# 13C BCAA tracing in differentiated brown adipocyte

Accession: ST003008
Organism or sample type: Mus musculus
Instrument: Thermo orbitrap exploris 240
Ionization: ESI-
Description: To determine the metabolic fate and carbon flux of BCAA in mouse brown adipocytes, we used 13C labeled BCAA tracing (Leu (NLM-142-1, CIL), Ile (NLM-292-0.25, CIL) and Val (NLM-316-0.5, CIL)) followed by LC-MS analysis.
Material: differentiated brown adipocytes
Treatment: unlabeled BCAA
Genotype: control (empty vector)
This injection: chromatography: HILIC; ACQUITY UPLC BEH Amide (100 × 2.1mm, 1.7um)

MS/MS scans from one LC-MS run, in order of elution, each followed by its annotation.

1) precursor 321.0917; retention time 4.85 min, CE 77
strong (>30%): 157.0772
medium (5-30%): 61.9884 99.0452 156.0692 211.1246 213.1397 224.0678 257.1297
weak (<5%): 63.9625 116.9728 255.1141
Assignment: Fragments: 213.1397 C14H17N2-, 157.0772 C10H9N2-, 99.0452 C5H7O2-. Best ion formula, uncertain: C15H17N2O4S-. Estimated probability 0.51.

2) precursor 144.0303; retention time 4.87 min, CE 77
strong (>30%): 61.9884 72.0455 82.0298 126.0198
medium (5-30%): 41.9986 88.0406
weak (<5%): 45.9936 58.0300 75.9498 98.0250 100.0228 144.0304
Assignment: Main product ions: 126.0198 C5H4NO3-, 98.0250 C4H4NO2-, 88.0406 C3H6NO2-, 82.0298 C4H4NO-, 72.0455 C3H6NO-, 41.9986 CNO-. Ion formula C5H6NO4-; adduct and structure open. Estimated probability 1.00.

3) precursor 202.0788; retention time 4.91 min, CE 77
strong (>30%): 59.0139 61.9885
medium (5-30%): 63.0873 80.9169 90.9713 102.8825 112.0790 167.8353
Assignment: Not annotated.

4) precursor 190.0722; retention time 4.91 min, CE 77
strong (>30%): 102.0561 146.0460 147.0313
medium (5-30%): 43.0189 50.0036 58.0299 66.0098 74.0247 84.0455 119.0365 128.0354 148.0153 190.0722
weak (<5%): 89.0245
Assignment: Ion formula C7H12NO5-; adduct and structure open. Class: Carboxylic acids and derivatives. Estimated probability 0.99.

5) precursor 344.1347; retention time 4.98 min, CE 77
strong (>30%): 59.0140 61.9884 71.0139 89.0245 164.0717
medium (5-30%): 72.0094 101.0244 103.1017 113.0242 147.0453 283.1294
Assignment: Main product ions: 164.0717 C9H10NO2-, 89.0245 C3H5O3-, 71.0139 C3H3O2-. Ion formula C15H22NO8-; adduct and structure open. Estimated probability 0.97.

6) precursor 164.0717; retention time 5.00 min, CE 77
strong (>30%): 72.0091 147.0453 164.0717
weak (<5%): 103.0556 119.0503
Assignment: Peaks explained: 147.0453 C9H7O2-, 72.0091 C2H2NO2-. Phenylalanine, NC(Cc1ccccc1)C(=O)O; C9H11NO2, [M-H]-. No standard was run. Class: Carboxylic acids and derivatives. Estimated probability 0.97.
Chance of each structure for C9H11NO2 [M-H]-: Phenylalanine, NC(Cc1ccccc1)C(=O)O (0.97); something else (0.03)

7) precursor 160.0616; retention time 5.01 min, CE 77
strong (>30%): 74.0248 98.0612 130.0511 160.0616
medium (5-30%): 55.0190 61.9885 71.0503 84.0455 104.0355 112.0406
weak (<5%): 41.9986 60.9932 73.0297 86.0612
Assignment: Fragments: 130.0511 C5H8NO3-, 112.0406 C5H6NO2-, 98.0612 C5H8NO-, 74.0248 C2H4NO2-. C6H10NO4-; most likely C6H11NO4 as [M-H]-. No structure assigned. Class: Carboxylic acids and derivatives. Estimated probability 0.99.
Chance of each structure for C6H11NO4 [M-H]-: 3-hydroxy-2-(propanoylamino)propanoic acid, CCC(=O)NC(CO)C(=O)O (in silico) (0.20); something else (0.80)

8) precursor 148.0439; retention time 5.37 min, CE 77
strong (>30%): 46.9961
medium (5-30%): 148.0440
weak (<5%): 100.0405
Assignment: Ion formula C5H10NO2S-; adduct and structure open. Class: Carboxylic acids and derivatives. Estimated probability 1.00.

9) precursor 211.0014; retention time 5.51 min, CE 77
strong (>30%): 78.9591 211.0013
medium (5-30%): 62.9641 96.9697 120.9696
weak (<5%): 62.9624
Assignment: Assigned ions: 120.9696 C2H2O4P-, 96.9697 H2O4P-, 78.9591 O3P-. C5H8O7P-; most likely C5H9O7P as [M-H]-. No structure assigned. Estimated probability 0.98.
Chance of each structure for C5H9O7P [M-H]-: O=P1(O)OC2OCC(O)C(O)C2O1 (0.23); O=P1(O)OC2OC(CO)C(O)C2O1 (0.16); something else (0.61)

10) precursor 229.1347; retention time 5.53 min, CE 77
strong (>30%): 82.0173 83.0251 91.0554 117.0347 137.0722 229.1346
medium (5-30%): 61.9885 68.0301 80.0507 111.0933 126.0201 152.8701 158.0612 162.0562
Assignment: Assigned ions: 137.0722 C7H9N2O-, 117.0347 C8H5O-, 83.0251 C3H3N2O-. Ion formula C14H17N2O-; adduct and structure open. Estimated probability 0.97.

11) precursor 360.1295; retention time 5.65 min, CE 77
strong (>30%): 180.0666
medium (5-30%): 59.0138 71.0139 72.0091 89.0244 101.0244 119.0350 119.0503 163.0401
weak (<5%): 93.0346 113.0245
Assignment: Fragment formulas: 180.0666 C9H10NO3-, 163.0401 C9H7O3-, 101.0244 C4H5O3-, 89.0244 C3H5O3-, 71.0139 C3H3O2-, 59.0138 C2H3O2-. Formula C15H23NO9 ([M-H]-), rings plus double bonds: 5. No structure assigned.

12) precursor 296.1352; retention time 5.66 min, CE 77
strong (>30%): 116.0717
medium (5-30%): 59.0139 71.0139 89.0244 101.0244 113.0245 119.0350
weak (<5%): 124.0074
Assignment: Fragments: 116.0717 C5H10NO2-, 89.0244 C3H5O3-, 71.0139 C3H3O2-, 59.0139 C2H3O2-. Best ion formula, uncertain: C11H22NO8-. Estimated probability 0.66.

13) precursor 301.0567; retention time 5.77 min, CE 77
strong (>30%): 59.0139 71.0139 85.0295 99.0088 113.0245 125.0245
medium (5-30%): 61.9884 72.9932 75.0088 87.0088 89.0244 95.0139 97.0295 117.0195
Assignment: Assigned ions: 125.0245 C6H5O3-, 113.0245 C5H5O3-, 99.0088 C4H3O3-, 85.0295 C4H5O2-, 71.0139 C3H3O2-, 59.0139 C2H3O2-. Ion formula C12H13O9-; adduct and structure open. Class: Organooxygen compounds. Estimated probability 1.00.

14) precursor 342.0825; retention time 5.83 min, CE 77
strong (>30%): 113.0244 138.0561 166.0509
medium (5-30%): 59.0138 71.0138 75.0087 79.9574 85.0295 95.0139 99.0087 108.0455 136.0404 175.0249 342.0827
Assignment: Fragment formulas: 166.0509 C8H8NO3-, 113.0244 C5H5O3-, 85.0295 C4H5O2-. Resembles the [M-H]- spectrum of Acetaminophen glucuronide (CC(=O)Nc1ccc(OC2OC(C(=O)O)C(O)C(O)C2O)cc1, m/z 326.0881); the precursor differs by +O. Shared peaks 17, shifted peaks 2. So [M-H]- of C14H17NO9. Suggests an extra oxygen (hydroxylated or oxidized form). Treat the relationship as a lead only.

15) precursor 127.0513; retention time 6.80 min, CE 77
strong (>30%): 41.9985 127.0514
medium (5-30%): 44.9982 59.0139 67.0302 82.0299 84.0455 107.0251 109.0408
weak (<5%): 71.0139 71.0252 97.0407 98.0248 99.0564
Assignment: Assigned ions: 109.0408 C5H5N2O-, 82.0299 C4H4NO-, 67.0302 C3H3N2-, 59.0139 C2H3O2-, 44.9982 CHO2-, 41.9985 CNO-. Ion formula C5H7N2O2-; adduct and structure open. Estimated probability 0.99.

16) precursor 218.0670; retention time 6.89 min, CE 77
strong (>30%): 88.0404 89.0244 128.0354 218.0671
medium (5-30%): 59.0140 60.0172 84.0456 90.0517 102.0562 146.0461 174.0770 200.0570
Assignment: Peaks explained: 174.0770 C7H12NO4-, 128.0354 C5H6NO3-, 89.0244 C3H5O3-, 88.0404 C3H6NO2-. Ion formula C8H12NO6-; adduct and structure open. Class: Carboxylic acids and derivatives. Estimated probability 0.98.

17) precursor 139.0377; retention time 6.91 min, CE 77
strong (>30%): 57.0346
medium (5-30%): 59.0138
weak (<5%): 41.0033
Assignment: Ion formula C5H8NaO3-; adduct and structure open. This ion alone may not settle the call. Estimated probability 0.90.

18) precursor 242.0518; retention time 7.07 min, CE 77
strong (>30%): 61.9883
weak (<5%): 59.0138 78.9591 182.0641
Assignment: Best ion formula, uncertain: C6H12NO9-. Estimated probability 0.70.

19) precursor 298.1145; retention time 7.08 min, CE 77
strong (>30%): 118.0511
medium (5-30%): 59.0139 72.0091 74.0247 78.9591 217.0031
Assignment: Fragments: 118.0511 C4H8NO3-, 74.0247 C2H4NO2-, 72.0091 C2H2NO2-, 59.0139 C2H3O2-. Ion formula C10H20NO9-; adduct and structure open. Estimated probability 0.99.

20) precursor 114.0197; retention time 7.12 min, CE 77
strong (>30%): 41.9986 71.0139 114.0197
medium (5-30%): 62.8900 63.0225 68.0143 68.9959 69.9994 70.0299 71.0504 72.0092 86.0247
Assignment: Fragment formulas: 71.0139 C3H3O2-, 41.9986 CNO-. Ion formula C4H4NO3-; adduct and structure open. Estimated probability 1.00.

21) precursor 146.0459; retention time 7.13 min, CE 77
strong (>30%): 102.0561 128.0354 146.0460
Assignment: Fragment formulas: 128.0354 C5H6NO3-, 102.0561 C4H8NO2-. glutamic acid, NC(CCC(=O)O)C(=O)O; C5H9NO4, [M-H]-. No standard was run. Class: Carboxylic acids and derivatives. Estimated probability 0.96.
Chance of each structure for C5H9NO4 [M-H]-: glutamic acid, NC(CCC(=O)O)C(=O)O (0.96); something else (0.04)

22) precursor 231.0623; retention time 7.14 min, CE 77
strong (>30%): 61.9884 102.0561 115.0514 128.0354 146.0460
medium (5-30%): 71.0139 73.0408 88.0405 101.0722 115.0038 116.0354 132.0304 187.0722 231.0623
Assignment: Fragments: 146.0460 C5H8NO4-, 115.0514 C4H7N2O2-. Ion formula C8H11N2O6-; adduct and structure open. Class: Carboxylic acids and derivatives. Estimated probability 1.00.

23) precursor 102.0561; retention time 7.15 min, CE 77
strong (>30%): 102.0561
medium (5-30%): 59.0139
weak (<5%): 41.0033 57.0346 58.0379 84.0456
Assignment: Main product ions: 59.0139 C2H3O2-, 57.0346 C3H5O-, 41.0033 C2HO-. C4H8NO2-; most likely C4H9NO2 as [M-H]-. No structure assigned. Class: Carboxylic acids and derivatives. Estimated probability 0.99.
Chance of each structure for C4H9NO2 [M-H]-: 3-Aminobutanoic acid, CC(N)CC(=O)O (0.35); N-methyl-beta-alanine, CNCCC(=O)O (0.04); gamma-Aminobutyric acid, NCCCC(=O)O (0.03); something else (0.58)

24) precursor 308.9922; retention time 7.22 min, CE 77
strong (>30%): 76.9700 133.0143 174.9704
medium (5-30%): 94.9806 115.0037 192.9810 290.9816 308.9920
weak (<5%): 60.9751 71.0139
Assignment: Peaks explained: 290.9816 C9H7O9S-, 174.9704 C5H3O5S-, 133.0143 C4H5O5-, 76.9700 CHO2S-. Ion C9H9O10S-; neutral C9H10O10S, RDBE 5; structure open.

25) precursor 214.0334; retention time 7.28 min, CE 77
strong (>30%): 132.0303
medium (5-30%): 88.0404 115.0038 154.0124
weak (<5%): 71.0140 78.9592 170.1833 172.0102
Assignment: Ion formula C6H9NNaO6-; adduct and structure open. Class: Carboxylic acids and derivatives. This ion alone may not settle the call. Estimated probability 0.97.

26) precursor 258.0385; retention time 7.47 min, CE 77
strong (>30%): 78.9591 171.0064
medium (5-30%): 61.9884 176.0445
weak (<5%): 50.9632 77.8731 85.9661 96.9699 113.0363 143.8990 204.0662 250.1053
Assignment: Fragments: 171.0064 C3H8O6P-, 96.9699 H2O4P-, 78.9591 O3P-. Ion formula C6H13NO8P-; adduct and structure open. Class: Glycerophospholipids. Estimated probability 1.00.

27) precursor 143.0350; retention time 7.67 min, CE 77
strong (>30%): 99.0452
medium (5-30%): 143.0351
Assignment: Ion formula C6H7O4-; adduct and structure open. Estimated probability 1.00.

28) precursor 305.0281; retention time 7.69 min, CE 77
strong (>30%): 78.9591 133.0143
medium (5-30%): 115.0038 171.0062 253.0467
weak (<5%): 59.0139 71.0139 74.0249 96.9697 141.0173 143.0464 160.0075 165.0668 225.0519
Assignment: Main product ions: 133.0143 C4H5O5-, 78.9591 O3P-. Best ion formula, uncertain: C7H14O11P-. Estimated probability 0.50.

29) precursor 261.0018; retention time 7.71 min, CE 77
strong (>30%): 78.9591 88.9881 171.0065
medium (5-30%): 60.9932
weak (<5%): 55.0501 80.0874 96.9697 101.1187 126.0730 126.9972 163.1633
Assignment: Fragment formulas: 171.0065 C3H8O6P-, 96.9697 H2O4P-, 88.9881 C2HO4-, 78.9591 O3P-, 60.9932 CHO3-. Best ion formula, uncertain: C5H10O10P-. Estimated probability 0.53.

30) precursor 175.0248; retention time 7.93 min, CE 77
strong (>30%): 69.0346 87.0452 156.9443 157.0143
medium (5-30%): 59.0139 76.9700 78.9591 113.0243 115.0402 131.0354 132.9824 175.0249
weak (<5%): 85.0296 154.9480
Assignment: Assigned ions: 157.0143 C6H5O5-, 131.0354 C5H7O4-, 113.0243 C5H5O3-, 87.0452 C4H7O2-, 69.0346 C4H5O-, 59.0139 C2H3O2-. Ion formula C6H7O6-; adduct and structure open. Class: Carboxylic acids and derivatives. Estimated probability 1.00.
